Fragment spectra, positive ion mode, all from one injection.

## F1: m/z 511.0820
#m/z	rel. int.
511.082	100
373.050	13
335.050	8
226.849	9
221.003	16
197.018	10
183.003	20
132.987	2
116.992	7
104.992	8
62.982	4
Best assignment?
No annotation. Energy setting: 30.

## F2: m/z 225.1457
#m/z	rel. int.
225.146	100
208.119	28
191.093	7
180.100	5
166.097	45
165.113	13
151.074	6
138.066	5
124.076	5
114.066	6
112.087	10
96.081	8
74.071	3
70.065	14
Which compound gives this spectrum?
Fragment formulas: 208.119 C9H14N5O+, 166.097 C8H12N3O+. Likely formula C9H16N6O ([M+H]+, ion C9H17N6O+). Energy setting: 30.
Candidates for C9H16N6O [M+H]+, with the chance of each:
  12,12-Dideoxydecarbamoylsaxitoxin, N=C1NC2C(CO)NC(=N)N3CCCC23N1, p=0.10
  CC1NC(=N)N2CCC(O)C23NC(=N)NC13, p=0.07
  CN1C(=N)NC(=O)C1=CCCCNC(=N)N (in silico), p=0.05
  other, p=0.78

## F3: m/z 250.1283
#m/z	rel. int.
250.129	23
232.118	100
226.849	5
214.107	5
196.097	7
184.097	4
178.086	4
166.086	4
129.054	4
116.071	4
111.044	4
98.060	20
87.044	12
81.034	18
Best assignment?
Ion formula C10H20NO6+; adduct and structure open. Another ion of the same compound would help confirm this. Energy setting: 30.

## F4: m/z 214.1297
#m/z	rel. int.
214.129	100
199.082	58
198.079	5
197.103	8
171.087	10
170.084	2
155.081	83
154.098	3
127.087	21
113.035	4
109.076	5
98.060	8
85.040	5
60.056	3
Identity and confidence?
Fragments: 197.103 C8H13N4O2+, 171.087 C6H11N4O2+, 155.081 C7H11N2O2+, 127.087 C6H11N2O+. Likely formula C8H15N5O2 ([M+H]+, ion C8H16N5O2+). Likely class: Carboxylic acids and derivatives. Energy setting: 30.
Candidates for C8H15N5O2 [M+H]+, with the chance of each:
  2-[3-[(2S)-3,6-dioxopiperazin-2-yl]propyl]guanidine, NC(N)=NCCCC1NC(=O)CNC1=O, p=0.46
  other, p=0.54

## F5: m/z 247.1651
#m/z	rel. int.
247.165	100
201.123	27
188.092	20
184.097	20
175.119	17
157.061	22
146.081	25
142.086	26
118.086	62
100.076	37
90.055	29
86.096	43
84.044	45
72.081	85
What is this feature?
Ion formula C11H23N2O4+; adduct and structure open. Energy setting: 30.

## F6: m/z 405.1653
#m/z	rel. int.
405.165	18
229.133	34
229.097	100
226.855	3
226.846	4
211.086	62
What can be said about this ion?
Formula only (level 4): C20H24N2O7, [M+H]+. Energy setting: 30.

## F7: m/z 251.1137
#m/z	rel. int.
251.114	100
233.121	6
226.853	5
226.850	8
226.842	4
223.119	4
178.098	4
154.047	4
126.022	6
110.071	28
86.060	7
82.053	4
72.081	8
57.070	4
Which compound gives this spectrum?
Peaks explained: 110.071 C5H8N3+, 72.081 C4H10N+. Ion formula C11H15N4O3+; adduct and structure open. Likely class: Carboxylic acids and derivatives. Energy setting: 30.

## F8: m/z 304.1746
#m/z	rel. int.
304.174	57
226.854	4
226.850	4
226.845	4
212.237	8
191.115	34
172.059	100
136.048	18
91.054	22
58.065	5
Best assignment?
Ion formula C13H23N5NaO2+; adduct and structure open. Another ion of the same compound would help confirm this. Energy setting: 30.

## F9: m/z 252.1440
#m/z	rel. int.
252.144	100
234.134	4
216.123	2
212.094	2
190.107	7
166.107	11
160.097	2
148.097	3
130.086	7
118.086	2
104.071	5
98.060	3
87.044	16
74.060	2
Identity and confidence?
Assigned ions: 234.134 C10H20NO5+, 190.107 C8H16NO4+, 166.107 C6H16NO4+, 130.086 C6H12NO2+, 104.071 C4H10NO2+, 87.044 C4H7O2+. Ion formula C10H22NO6+; adduct and structure open. Energy setting: 30.

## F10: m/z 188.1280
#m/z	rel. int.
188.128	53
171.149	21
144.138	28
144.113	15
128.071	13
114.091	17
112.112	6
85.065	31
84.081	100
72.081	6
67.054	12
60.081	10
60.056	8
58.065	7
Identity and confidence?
Fragments: 144.138 C8H18NO+, 114.091 C6H12NO+, 85.065 C5H9O+, 84.081 C5H10N+. Ion formula C9H18NO3+; adduct and structure open. Energy setting: 30.

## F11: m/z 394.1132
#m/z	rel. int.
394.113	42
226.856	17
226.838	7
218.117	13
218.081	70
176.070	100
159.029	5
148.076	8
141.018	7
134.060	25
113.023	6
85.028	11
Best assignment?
Assigned ions: 218.117 C13H16NO2+, 218.081 C12H12NO3+, 176.070 C10H10NO2+, 148.076 C9H10NO+, 134.060 C8H8NO+, 85.028 C4H5O2+. Best ion formula, uncertain: C18H20NO9+. Energy setting: 30.

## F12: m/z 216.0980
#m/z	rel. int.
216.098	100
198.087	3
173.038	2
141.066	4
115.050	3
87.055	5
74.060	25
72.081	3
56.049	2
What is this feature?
Fragments: 141.066 C6H9N2O2+, 87.055 C3H7N2O+, 74.060 C3H8NO+, 72.081 C4H10N+. Likely formula C8H13N3O4 ([M+H]+, ion C8H14N3O4+). Likely class: Carboxylic acids and derivatives. Energy setting: 30.

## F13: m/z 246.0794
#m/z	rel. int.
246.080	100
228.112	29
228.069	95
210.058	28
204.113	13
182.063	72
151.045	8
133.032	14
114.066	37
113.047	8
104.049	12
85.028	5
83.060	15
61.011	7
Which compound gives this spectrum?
Ion formula C10H16NO4S+; adduct and structure open. Another ion of the same compound would help confirm this. Energy setting: 30.

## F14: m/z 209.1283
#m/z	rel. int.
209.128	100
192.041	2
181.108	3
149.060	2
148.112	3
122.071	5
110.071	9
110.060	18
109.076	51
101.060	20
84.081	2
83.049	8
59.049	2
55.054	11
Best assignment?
Peaks explained: 110.060 C6H8NO+, 109.076 C6H9N2+, 101.060 C5H9O2+, 55.054 C4H7+. Ion formula C11H17N2O2+; adduct and structure open. Energy setting: 30.

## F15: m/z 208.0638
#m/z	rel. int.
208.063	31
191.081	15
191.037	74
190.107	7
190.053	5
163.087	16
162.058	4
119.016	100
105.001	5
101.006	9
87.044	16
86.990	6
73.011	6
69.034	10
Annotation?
Peaks explained: 191.037 C7H11O4S+, 119.016 C4H7O2S+, 101.006 C4H5OS+, 87.044 C4H7O2+, 73.011 C3H5S+, 69.034 C4H5O+. Ion formula C7H14NO4S+; adduct and structure open. Energy setting: 30.

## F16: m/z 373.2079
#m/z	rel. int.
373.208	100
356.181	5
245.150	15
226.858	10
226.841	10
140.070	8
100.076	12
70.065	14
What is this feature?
Assigned ions: 245.150 C11H21N2O4+, 100.076 C5H10NO+, 70.065 C4H8N+. Ion formula C16H29N4O6+; adduct and structure open. Energy setting: 30.

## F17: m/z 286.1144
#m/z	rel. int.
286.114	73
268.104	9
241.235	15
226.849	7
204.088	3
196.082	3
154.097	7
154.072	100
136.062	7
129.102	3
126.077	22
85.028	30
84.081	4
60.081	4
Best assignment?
Fragments: 268.104 C10H14N5O4+, 154.097 C7H12N3O+, 154.072 C5H8N5O+, 136.062 C5H6N5+, 85.028 C4H5O2+, 84.081 C5H10N+. Likely formula C10H15N5O5 ([M+H]+, ion C10H16N5O5+). Energy setting: 30.
Candidates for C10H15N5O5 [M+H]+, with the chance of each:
  Nc1ncnc(NC2OC(CO)C(O)C2O)c1NC=O, p=0.13
  Nc1ncnc2c1NC(O)N2C1OC(CO)C(O)C1O, p=0.07
  other, p=0.80

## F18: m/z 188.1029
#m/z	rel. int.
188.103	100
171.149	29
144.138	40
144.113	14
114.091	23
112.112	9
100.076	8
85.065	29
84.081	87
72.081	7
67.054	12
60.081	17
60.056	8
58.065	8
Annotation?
Ion formula C7H14N3O3+; adduct and structure open. Energy setting: 30.
Candidates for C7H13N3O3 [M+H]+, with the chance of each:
  5-guanidino-3-methyl-2-oxopentanoic acid, CC(CCNC(=N)N)C(=O)C(=O)O, p=0.11
  6-(diaminomethylideneamino)-2-oxohexanoic acid, NC(N)=NCCCCC(=O)C(=O)O, p=0.05
  other, p=0.84

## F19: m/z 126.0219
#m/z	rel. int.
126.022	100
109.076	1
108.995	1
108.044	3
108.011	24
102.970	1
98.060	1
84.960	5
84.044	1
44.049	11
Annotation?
Fragments: 108.011 C2H6NO2S+, 44.049 C2H6N+. [M+H]+ of C2H7NO3S: Taurine, NCCS(=O)(=O)O. Likely class: Organic sulfonic acids and derivatives. Energy setting: 30.
Candidates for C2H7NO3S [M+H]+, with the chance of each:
  Taurine, NCCS(=O)(=O)O, p=0.93
  other, p=0.07

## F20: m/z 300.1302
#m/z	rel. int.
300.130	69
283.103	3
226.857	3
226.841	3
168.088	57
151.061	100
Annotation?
Assigned ions: 168.088 C6H10N5O+, 151.061 C6H7N4O+. Likely formula C11H17N5O5 ([M+H]+, ion C11H18N5O5+). Energy setting: 30.
Candidates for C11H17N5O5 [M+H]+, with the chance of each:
  CN1c2c(ncn2C2OC(CO)C(O)C2O)C(=O)NC1N, p=0.16
  CC1(N)N=C2C(=NCN2C2OC(CO)C(O)C2O)C(=O)N1, p=0.06
  6-Hydroxymethyladenosine, NC1(CO)N=CN=C2C1=NCN2C1OC(CO)C(O)C1O, p=0.05
  other, p=0.73

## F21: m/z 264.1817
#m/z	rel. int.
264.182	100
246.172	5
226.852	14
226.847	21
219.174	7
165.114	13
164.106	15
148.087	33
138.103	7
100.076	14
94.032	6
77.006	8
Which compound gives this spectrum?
Ion formula C13H22N5O+; adduct and structure open. Another ion of the same compound would help confirm this. Energy setting: 30.

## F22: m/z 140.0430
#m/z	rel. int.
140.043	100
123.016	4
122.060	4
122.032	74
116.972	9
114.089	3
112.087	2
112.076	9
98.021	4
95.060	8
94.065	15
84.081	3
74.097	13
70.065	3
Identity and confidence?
Fragment formulas: 123.016 C3H4N2NaO2+, 122.032 C3H5N3NaO+, 98.021 C2H5NNaO2+. Likely formula C3H7N3O2 ([M+Na]+, ion C3H7N3NaO2+). Likely class: Carboxylic acids and derivatives. Energy setting: 30.

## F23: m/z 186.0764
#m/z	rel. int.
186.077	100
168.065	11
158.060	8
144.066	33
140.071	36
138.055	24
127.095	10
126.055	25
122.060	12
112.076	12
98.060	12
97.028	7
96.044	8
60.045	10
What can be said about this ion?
Fragment formulas: 144.066 C6H10NO3+, 140.071 C7H10NO2+, 138.055 C7H8NO2+, 126.055 C6H8NO2+, 122.060 C7H8NO+, 112.076 C6H10NO+. The ion is best explained as C8H12NO4+. Energy setting: 30.

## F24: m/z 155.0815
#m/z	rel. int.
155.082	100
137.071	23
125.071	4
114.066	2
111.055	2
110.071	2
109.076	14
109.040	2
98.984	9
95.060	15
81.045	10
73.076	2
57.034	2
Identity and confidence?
Ion formula C7H11N2O2+; adduct and structure open. Possibly formed in the source. Energy setting: 30.

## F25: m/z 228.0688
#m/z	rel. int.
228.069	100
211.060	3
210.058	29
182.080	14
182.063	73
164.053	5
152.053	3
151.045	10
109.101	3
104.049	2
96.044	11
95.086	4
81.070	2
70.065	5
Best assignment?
Assigned ions: 210.058 C10H12NO2S+, 182.080 C9H12NO3+, 182.063 C9H12NOS+. Ion formula C10H14NO3S+; adduct and structure open. Likely class: Carboxylic acids and derivatives. Energy setting: 30.

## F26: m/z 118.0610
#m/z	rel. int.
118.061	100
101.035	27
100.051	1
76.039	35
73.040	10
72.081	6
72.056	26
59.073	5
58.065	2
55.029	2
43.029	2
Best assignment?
Fragment formulas: 101.035 C3H5N2O2+, 76.039 C2H6NO2+, 73.040 C2H5N2O+, 55.029 C2H3N2+. Ion formula C3H8N3O2+; adduct and structure open. Energy setting: 30.

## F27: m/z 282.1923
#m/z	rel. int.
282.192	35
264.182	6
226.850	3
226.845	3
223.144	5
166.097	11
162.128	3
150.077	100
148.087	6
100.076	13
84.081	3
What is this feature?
Main product ions: 150.077 C6H8N5+, 100.076 C5H10NO+. Ion formula C13H24N5O2+; adduct and structure open. Energy setting: 30.

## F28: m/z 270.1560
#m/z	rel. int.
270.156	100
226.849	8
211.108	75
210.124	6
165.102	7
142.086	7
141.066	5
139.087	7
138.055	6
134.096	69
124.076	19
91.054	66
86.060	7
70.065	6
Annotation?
Fragments: 211.108 C10H15N2O3+, 134.096 C9H12N+, 124.076 C7H10NO+, 91.054 C7H7+. Best ion formula, uncertain: C11H20N5O3+. Energy setting: 30.

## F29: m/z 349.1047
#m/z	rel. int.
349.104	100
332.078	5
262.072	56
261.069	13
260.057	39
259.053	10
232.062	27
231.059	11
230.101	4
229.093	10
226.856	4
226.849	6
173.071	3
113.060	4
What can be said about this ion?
Unassigned. Energy setting: 30.

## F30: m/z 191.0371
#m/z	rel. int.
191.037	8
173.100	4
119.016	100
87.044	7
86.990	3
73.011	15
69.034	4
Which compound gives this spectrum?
Peaks explained: 119.016 C4H7O2S+, 73.011 C3H5S+. Ion formula C7H11O4S+; adduct and structure open. Energy setting: 30.
